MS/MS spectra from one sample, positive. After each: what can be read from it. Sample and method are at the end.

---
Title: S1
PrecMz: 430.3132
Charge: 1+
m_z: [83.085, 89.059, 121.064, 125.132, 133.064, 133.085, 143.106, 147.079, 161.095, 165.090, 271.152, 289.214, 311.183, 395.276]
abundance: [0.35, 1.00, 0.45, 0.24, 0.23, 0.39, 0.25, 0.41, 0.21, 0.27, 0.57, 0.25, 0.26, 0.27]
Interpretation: Likely formula C23H40O6 ([M+NH4]+, ion C23H44NO6+). tR 529 s.

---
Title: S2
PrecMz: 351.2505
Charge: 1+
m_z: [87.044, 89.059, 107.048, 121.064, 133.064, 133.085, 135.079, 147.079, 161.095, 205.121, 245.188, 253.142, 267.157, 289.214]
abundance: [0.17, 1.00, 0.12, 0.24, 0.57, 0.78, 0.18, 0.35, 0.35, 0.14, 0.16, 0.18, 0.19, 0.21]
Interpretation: Composition C21H35O4+; not identified further. tR 529 s.

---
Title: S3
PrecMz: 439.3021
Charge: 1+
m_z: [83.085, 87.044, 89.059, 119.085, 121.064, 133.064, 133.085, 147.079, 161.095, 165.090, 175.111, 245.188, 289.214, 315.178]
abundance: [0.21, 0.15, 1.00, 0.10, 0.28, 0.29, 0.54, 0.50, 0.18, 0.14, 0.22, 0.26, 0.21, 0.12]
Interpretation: Likely formula C25H42O6 ([M+H]+, ion C25H43O6+). tR 530 s.

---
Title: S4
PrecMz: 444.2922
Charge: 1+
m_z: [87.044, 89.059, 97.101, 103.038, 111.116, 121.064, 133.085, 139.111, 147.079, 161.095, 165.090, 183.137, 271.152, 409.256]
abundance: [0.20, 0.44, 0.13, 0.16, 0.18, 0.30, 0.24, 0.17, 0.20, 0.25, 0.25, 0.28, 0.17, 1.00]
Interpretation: Likely formula C23H38O7 ([M+NH4]+, ion C23H42NO7+). tR 530 s.

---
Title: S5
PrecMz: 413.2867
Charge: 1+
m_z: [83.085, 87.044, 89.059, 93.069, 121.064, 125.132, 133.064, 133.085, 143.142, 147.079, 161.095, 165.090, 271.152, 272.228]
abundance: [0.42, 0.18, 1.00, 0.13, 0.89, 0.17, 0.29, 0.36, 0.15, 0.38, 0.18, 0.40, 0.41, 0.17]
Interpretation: Likely formula C23H40O6 ([M+H]+, ion C23H41O6+). tR 531 s.

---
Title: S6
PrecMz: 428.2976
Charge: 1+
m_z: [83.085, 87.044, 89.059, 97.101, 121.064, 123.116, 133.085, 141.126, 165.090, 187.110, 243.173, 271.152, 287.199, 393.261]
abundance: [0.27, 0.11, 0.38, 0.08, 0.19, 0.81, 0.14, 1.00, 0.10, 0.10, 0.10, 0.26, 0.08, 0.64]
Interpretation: Composition C23H42NO6+; not identified further. tR 531 s.

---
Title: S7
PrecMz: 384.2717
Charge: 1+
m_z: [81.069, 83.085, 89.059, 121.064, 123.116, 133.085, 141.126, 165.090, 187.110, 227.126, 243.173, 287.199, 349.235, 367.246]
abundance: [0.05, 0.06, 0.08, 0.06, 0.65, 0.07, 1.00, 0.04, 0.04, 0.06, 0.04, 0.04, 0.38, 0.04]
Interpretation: Composition C21H38NO5+; not identified further. tR 532 s.

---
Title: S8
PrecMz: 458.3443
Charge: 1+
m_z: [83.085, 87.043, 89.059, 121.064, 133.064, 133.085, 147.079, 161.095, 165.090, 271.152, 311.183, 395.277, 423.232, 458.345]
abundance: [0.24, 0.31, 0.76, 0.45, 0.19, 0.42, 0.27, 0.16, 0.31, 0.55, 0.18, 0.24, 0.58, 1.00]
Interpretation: Likely formula C25H44O6 ([M+NH4]+, ion C25H48NO6+). tR 532 s.

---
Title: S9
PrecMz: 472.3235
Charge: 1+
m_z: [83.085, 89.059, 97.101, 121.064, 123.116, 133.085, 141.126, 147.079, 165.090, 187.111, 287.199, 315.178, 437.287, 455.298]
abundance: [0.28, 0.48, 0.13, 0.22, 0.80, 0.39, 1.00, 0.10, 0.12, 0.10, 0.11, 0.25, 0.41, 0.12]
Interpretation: Likely formula C25H42O7 ([M+NH4]+, ion C25H46NO7+). tR 533 s.

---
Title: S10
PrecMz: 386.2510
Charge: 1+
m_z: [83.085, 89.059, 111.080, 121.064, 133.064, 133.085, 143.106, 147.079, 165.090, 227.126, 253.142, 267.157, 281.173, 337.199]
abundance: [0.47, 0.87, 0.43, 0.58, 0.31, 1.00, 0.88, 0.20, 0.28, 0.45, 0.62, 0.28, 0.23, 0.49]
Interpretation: Likely formula C20H32O6 ([M+NH4]+, ion C20H36NO6+). tR 537 s.

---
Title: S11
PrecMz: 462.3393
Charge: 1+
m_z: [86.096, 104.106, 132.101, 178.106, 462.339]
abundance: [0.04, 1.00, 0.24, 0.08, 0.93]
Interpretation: Composition C24H48NO7+; not identified further. tR 538 s.

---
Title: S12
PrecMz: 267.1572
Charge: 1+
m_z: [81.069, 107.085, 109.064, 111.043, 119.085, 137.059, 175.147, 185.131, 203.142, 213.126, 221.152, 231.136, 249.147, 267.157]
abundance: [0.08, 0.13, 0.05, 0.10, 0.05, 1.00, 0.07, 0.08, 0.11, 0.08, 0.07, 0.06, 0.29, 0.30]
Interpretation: Composition C15H23O4+; not identified further. tR 544 s.

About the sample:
Source given for the study: environmental samples
Instrument: Q Exactive
Preparation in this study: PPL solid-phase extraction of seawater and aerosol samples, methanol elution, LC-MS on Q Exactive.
Sample: extract: PPL solid-phase extraction, methanol elution; time: bloom 3; material: seawater dissolved organic matter
Data set: IIN - MART2018 Sea Spray Aerosol
Accession: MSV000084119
